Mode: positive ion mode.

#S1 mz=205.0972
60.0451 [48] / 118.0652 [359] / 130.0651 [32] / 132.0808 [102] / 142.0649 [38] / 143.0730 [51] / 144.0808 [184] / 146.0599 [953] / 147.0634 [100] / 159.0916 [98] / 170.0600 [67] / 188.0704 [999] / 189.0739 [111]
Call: Tryptophan, C11H12N2O2, [M+H]+, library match (level 2). SMILES NC(Cc1c[nH]c2ccccc12)C(=O)O Ambiguous: O=C(O)CNCc1c[nH]c2ccccc12 fits too. Compound class: Indoles and derivatives. Retention 1.0 min.
Annotated peaks: 188.0704 = C11H10NO2+ loss of NH3 | 170.0600 = C11H8NO+ loss of H2O + NH3 | 159.0916 = C10H11N2+ loss of CH2O2 | 146.0599 = C9H8NO+ loss of C2H5NO | 144.0808 = C10H10N+ loss of CH3NO2 | 142.0649 = C10H8N+ loss of CH5NO2 | 132.0808 = C9H10N+ loss of C2H3NO2 | 130.0651 = C9H8N+ loss of C2H5NO2 | 118.0652 = C8H8N+ loss of C3H5NO2

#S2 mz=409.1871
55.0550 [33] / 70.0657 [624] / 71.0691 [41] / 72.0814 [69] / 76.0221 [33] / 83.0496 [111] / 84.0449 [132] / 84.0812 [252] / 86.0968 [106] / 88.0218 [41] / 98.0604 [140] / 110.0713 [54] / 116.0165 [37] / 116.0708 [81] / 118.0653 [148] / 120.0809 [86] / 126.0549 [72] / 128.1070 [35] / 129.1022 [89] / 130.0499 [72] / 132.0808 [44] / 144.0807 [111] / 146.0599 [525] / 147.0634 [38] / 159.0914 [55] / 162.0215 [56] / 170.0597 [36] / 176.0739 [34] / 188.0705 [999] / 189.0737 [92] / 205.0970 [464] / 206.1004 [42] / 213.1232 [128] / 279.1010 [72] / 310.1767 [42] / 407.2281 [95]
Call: Ion formula C22H25N4O4+; adduct and structure open. Class: Indoles and derivatives. (p = 1.00). Retention 0.9 min.
Annotated peaks: 213.1232 = C10H17N2O3+ | 205.0970 = C11H13N2O2+ | 188.0705 = C11H10NO2+ | 159.0914 = C10H11N2+ | 146.0599 = C9H8NO+ | 144.0807 = C10H10N+ | 132.0808 = C9H10N+ | 130.0499 = C5H8NO3+ | 129.1022 = C6H13N2O+ | 126.0549 = C6H8NO2+ | 120.0809 = C8H10N+ | 118.0653 = C8H8N+ | 116.0708 = C5H10NO2+ | 110.0713 = C5H8N3+ | 98.0604 = C5H8NO+ | 86.0968 = C5H12N+ | 84.0812 = C5H10N+ | 84.0449 = C4H6NO+ | 83.0496 = C5H7O+ | 72.0814 = C4H10N+ | 70.0657 = C4H8N+
Chance of each structure for C11H12N2O2 [2M+H]+: Tryptophan, NC(Cc1c[nH]c2ccccc12)C(=O)O (0.30) | none of these (0.70)

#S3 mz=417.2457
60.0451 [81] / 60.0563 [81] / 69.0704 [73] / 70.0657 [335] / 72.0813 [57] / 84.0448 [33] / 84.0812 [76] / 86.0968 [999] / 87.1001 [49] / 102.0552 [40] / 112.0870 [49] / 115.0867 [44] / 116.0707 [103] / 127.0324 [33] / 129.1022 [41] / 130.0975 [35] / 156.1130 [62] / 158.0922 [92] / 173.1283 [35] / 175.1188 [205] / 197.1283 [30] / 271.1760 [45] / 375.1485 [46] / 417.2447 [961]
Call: Ion C17H33N6O6+, likely [M+H]+ of C17H32N6O6; structure open. Class: Polypeptides. (p = 0.99). Retention 0.9 min.
Annotated peaks: 417.2447 = C17H33N6O6+ precursor | 271.1760 = C12H23N4O3+ | 175.1188 = C6H15N4O2+ | 158.0922 = C6H12N3O2+ | 156.1130 = C7H14N3O+ | 129.1022 = C6H13N2O+ | 116.0707 = C5H10NO2+ | 115.0867 = C5H11N2O+ | 112.0870 = C5H10N3+ | 102.0552 = C4H8NO2+ | 86.0968 = C5H12N+ | 84.0812 = C5H10N+ | 72.0813 = C4H10N+ | 70.0657 = C4H8N+ | 69.0704 = C5H9+ | 60.0451 = C2H6NO+

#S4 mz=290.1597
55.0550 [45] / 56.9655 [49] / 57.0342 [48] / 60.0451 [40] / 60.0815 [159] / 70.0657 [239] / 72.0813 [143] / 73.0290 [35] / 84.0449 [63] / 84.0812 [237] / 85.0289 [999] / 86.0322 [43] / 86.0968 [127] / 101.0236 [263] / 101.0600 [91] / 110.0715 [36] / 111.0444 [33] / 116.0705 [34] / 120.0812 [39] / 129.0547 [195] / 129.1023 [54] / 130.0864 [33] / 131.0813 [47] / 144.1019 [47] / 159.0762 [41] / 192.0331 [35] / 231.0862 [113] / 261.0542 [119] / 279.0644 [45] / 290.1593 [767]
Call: Fragments are those of a acylcarnitine. Mass fits CAR 6:1;O2, C13H23NO6, as [M+H]+. The places of the oxygens and of any double bond are not determined. Retention 0.9 min.
Annotated peaks: 290.1593 = C13H24NO6+ precursor | 231.0862 = C10H15O6+ loss of C3H9N | 144.1019 = C7H14NO2+ | 129.0547 = C6H9O3+ | 101.0600 = C5H9O2+ | 101.0236 = C4H5O3+ | 86.0968 = C5H12N+ | 85.0289 = C4H5O2+ | 84.0812 = C5H10N+ | 84.0449 = C4H6NO+ | 72.0813 = C4H10N+ | 70.0657 = C4H8N+ | 60.0815 = C3H10N+ | 57.0342 = C3H5O+ | 55.0550 = C4H7+

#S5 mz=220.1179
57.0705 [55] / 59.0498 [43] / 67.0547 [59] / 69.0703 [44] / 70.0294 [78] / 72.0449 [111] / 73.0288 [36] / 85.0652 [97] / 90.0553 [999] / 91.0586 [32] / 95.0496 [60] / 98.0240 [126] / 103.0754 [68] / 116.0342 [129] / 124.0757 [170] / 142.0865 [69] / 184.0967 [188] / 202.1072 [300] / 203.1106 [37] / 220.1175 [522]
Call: [M+H]+ of pantothenic acid (C9H17NO5); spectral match. CC(C)(CO)C(O)C(=O)NCCC(=O)O Isomers are not excluded. (Organic oxygen compounds > Organooxygen compounds). Retention 1.0 min.
Annotated peaks: 220.1175 = C9H18NO5+ precursor | 202.1072 = C9H16NO4+ loss of H2O | 184.0967 = C9H14NO3+ loss of 2 H2O | 142.0865 = C7H12NO2+ loss of C2H6O3 | 124.0757 = C7H10NO+ loss of C2H8O4 | 116.0342 = C4H6NO3+ (piece *C(=O)NCCC(=O)O) | 103.0754 = C5H11O2+ (piece *C(O)C(C)(C)CO) | 98.0240 = C4H4NO2+ | 95.0496 = C6H7O+ | 90.0553 = C3H8NO2+ | 85.0652 = C5H9O+ | 73.0288 = C3H5O2+ | 72.0449 = C3H6NO+ | 70.0294 = C3H4NO+ | 69.0703 = C5H9+ | 67.0547 = C5H7+ | 59.0498 = C3H7O+ | 57.0705 = C4H9+

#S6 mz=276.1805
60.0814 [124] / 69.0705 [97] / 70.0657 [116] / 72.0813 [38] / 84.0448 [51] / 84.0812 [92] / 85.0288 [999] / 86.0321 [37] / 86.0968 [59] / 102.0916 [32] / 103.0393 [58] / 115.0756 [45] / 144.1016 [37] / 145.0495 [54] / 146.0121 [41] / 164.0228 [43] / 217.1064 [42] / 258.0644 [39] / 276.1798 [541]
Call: CAR 6:0;O, C13H25NO5, [M+H]+; acylcarnitine by its class-specific fragments. Retention 0.9 min.
Annotated peaks: 276.1798 = C13H26NO5+ precursor | 145.0495 = C6H9O4+ | 115.0756 = C6H11O2+ | 103.0393 = C4H7O3+ | 86.0968 = C5H12N+ | 85.0288 = C4H5O2+ | 84.0812 = C5H10N+ | 84.0448 = C4H6NO+ | 70.0657 = C4H8N+ | 69.0705 = C5H9+ | 60.0814 = C3H10N+

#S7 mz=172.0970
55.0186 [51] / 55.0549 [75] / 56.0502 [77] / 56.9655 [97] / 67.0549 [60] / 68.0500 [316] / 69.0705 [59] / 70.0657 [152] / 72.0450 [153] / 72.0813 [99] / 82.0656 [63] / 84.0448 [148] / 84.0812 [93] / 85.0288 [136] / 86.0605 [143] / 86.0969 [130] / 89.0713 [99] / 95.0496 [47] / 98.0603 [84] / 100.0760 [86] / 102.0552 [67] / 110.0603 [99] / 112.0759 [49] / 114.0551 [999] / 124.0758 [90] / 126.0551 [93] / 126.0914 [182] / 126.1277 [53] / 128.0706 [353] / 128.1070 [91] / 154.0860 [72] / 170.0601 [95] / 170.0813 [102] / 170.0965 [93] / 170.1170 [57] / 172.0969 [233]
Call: Ion formula C8H14NO3+; adduct and structure open. (p = 0.98). Retention 0.9 min.
Annotated peaks: 172.0969 = C8H14NO3+ precursor | 154.0860 = C8H12NO2+ loss of H2O | 128.1070 = C7H14NO+ loss of CO2 | 128.0706 = C6H10NO2+ loss of C2H4O | 126.0914 = C7H12NO+ loss of CH2O2 | 126.0551 = C6H8NO2+ loss of C2H6O | 124.0758 = C7H10NO+ loss of CH4O2 | 114.0551 = C5H8NO2+ loss of C3H6O | 112.0759 = C6H10NO+ loss of C2H4O2 | 110.0603 = C6H8NO+ loss of C2H6O2 | 102.0552 = C4H8NO2+ loss of C4H6O | 100.0760 = C5H10NO+ loss of C3H4O2 | 98.0603 = C5H8NO+ loss of C3H6O2 | 95.0496 = C6H7O+ loss of C2H7NO2 | 86.0969 = C5H12N+ loss of C3H2O3 | 86.0605 = C4H8NO+ loss of C4H6O2 | 85.0288 = C4H5O2+ loss of C4H9NO | 84.0812 = C5H10N+ loss of C3H4O3 | 84.0448 = C4H6NO+ loss of C4H8O2 | 82.0656 = C5H8N+ loss of C3H6O3 | 72.0813 = C4H10N+ | 72.0450 = C3H6NO+ | 70.0657 = C4H8N+ | 69.0705 = C5H9+ | 68.0500 = C4H6N+ | 67.0549 = C5H7+ | 56.0502 = C3H6N+ | 55.0549 = C4H7+ | 55.0186 = C3H3O+

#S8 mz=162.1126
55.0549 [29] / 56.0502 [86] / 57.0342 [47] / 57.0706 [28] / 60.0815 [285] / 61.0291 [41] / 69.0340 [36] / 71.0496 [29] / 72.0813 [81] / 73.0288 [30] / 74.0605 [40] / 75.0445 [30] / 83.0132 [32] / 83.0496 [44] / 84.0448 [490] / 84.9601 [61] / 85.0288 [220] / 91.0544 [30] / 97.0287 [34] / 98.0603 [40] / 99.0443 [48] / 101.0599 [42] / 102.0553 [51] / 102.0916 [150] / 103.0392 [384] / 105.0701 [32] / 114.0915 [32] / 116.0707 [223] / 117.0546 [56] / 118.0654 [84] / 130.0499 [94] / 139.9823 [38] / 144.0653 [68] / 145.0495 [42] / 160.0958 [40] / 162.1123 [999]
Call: Ion formula C7H16NO3+; adduct and structure open. Class: Organonitrogen compounds. (p = 1.00). Retention 1.0 min.
Annotated peaks: 162.1123 = C7H16NO3+ precursor | 117.0546 = C5H9O3+ loss of C2H7N | 116.0707 = C5H10NO2+ loss of C2H6O | 114.0915 = C6H12NO+ loss of CH4O2 | 103.0392 = C4H7O3+ loss of C3H9N | 102.0916 = C5H12NO+ loss of C2H4O2 | 102.0553 = C4H8NO2+ loss of C3H8O | 101.0599 = C5H9O2+ loss of C2H7NO | 99.0443 = C5H7O2+ loss of C2H9NO | 98.0603 = C5H8NO+ loss of C2H8O2 | 91.0544 = C7H7+ loss of H9NO3 | 85.0288 = C4H5O2+ loss of C3H11NO | 84.0448 = C4H6NO+ loss of C3H10O2 | 83.0496 = C5H7O+ loss of C2H9NO2 | 83.0132 = C4H3O2+ loss of C3H13NO | 75.0445 = C3H7O2+ loss of C4H9NO | 74.0605 = C3H8NO+ loss of C4H8O2 | 73.0288 = C3H5O2+ loss of C4H11NO | 72.0813 = C4H10N+ loss of C3H6O3 | 71.0496 = C4H7O+ loss of C3H9NO2 | 69.0340 = C4H5O+ loss of C3H11NO2 | 61.0291 = C2H5O2+ | 60.0815 = C3H10N+ | 57.0706 = C4H9+ | 57.0342 = C3H5O+ | 56.0502 = C3H6N+ | 55.0549 = C4H7+

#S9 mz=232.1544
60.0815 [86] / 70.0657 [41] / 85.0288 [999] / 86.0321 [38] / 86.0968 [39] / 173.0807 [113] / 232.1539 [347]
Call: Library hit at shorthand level: CAR 4:0 | C11H21NO4 | [M+H]+. Class: acylcarnitine. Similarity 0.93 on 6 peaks. Retention 0.9 min.
Annotated peaks: 232.1539 = C11H22NO4+ precursor | 173.0807 = C8H13O4+ loss of C3H9N | 85.0288 = C4H5O2+ | 60.0815 = C3H10N+

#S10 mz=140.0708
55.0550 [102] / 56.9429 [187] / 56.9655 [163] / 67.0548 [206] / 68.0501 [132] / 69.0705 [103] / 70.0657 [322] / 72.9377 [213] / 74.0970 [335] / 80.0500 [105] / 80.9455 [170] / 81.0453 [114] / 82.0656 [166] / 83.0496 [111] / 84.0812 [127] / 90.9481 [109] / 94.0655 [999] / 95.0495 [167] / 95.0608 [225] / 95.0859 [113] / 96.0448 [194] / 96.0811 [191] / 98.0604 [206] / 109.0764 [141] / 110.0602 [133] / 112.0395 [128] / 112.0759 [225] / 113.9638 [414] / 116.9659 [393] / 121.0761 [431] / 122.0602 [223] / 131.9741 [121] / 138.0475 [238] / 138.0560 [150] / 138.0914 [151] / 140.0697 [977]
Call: Ion formula C7H10NO2+; adduct and structure open. (p = 0.99). Retention 0.9 min.
Annotated peaks: 140.0697 = C7H10NO2+ precursor | 122.0602 = C7H8NO+ loss of H2O | 112.0759 = C6H10NO+ loss of CO | 112.0395 = C5H6NO2+ loss of C2H4 | 110.0602 = C6H8NO+ loss of CH2O | 98.0604 = C5H8NO+ loss of C2H2O | 96.0811 = C6H10N+ loss of CO2 | 96.0448 = C5H6NO+ loss of C2H4O | 95.0495 = C6H7O+ loss of CH3NO | 94.0655 = C6H8N+ loss of CH2O2 | 84.0812 = C5H10N+ loss of C2O2 | 83.0496 = C5H7O+ loss of C2H3NO | 82.0656 = C5H8N+ loss of C2H2O2 | 80.0500 = C5H6N+ loss of C2H4O2 | 70.0657 = C4H8N+ loss of C3H2O2 | 69.0705 = C5H9+ loss of C2HNO2 | 68.0501 = C4H6N+ loss of C3H4O2 | 67.0548 = C5H7+ loss of C2H3NO2 | 55.0550 = C4H7+ loss of C3H3NO2

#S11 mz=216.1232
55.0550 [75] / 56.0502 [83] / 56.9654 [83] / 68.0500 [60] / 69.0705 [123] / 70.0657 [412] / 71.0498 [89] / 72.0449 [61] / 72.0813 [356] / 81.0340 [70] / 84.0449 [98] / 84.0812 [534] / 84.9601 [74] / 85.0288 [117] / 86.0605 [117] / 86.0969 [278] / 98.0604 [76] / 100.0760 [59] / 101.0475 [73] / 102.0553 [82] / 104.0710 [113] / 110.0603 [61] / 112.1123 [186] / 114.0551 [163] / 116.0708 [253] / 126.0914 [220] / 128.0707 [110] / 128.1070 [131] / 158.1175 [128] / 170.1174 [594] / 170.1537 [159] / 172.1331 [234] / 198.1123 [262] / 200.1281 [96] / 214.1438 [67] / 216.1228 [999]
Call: Ion C10H18NO4+, likely [M+H]+ of C10H17NO4; structure open. (p = 0.79). Retention 0.9 min.
Annotated peaks: 216.1228 = C10H18NO4+ precursor | 198.1123 = C10H16NO3+ loss of H2O | 172.1331 = C9H18NO2+ loss of CO2 | 170.1174 = C9H16NO2+ loss of CH2O2 | 158.1175 = C8H16NO2+ loss of C2H2O2 | 128.1070 = C7H14NO+ loss of C3H4O3 | 128.0707 = C6H10NO2+ loss of C4H8O2 | 126.0914 = C7H12NO+ loss of C3H6O3 | 116.0708 = C5H10NO2+ | 114.0551 = C5H8NO2+ | 112.1123 = C7H14N+ | 110.0603 = C6H8NO+ | 104.0710 = C4H10NO2+ | 102.0553 = C4H8NO2+ | 100.0760 = C5H10NO+ | 98.0604 = C5H8NO+ | 86.0969 = C5H12N+ | 86.0605 = C4H8NO+ | 85.0288 = C4H5O2+ | 84.0812 = C5H10N+ | 84.0449 = C4H6NO+ | 81.0340 = C5H5O+ | 72.0813 = C4H10N+ | 72.0449 = C3H6NO+ | 71.0498 = C4H7O+ | 70.0657 = C4H8N+ | 69.0705 = C5H9+ | 68.0500 = C4H6N+ | 56.0502 = C3H6N+ | 55.0550 = C4H7+

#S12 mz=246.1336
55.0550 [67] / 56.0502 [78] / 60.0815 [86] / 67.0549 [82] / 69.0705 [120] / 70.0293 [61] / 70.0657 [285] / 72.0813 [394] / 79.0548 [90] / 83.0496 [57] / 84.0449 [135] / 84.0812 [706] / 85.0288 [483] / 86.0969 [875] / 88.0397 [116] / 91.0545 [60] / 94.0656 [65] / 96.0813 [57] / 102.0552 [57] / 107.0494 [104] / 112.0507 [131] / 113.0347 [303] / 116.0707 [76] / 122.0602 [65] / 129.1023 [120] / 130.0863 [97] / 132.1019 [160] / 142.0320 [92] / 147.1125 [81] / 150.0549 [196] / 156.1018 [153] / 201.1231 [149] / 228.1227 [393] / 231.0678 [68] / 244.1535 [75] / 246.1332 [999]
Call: acylcarnitine; CAR 4:1;O; C11H19NO5; [M+H]+. The places of the oxygens and of any double bond are not determined. Retention 0.9 min.
Annotated peaks: 246.1332 = C11H20NO5+ precursor | 228.1227 = C11H18NO4+ loss of H2O | 156.1018 = C8H14NO2+ loss of C3H6O3 | 150.0549 = C8H8NO2+ loss of C3H12O3 | 132.1019 = C6H14NO2+ | 130.0863 = C6H12NO2+ | 122.0602 = C7H8NO+ | 116.0707 = C5H10NO2+ | 107.0494 = C7H7O+ | 102.0552 = C4H8NO2+ | 96.0813 = C6H10N+ | 94.0656 = C6H8N+ | 91.0545 = C7H7+ | 88.0397 = C3H6NO2+ | 86.0969 = C5H12N+ | 85.0288 = C4H5O2+ | 84.0812 = C5H10N+ | 84.0449 = C4H6NO+ | 83.0496 = C5H7O+ | 79.0548 = C6H7+ | 72.0813 = C4H10N+ | 70.0657 = C4H8N+ | 70.0293 = C3H4NO+ | 69.0705 = C5H9+ | 67.0549 = C5H7+ | 60.0815 = C3H10N+ | 56.0502 = C3H6N+ | 55.0550 = C4H7+

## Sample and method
Organism or sample type: Mus musculus
Instrument: Q Exactive Plus
Method: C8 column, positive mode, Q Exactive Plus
Strain: C3H/HeJ
Material: liver
Time: 17 days after infection
Treatment: infected, vehicle (water)
Health: acute Chagas disease
Study: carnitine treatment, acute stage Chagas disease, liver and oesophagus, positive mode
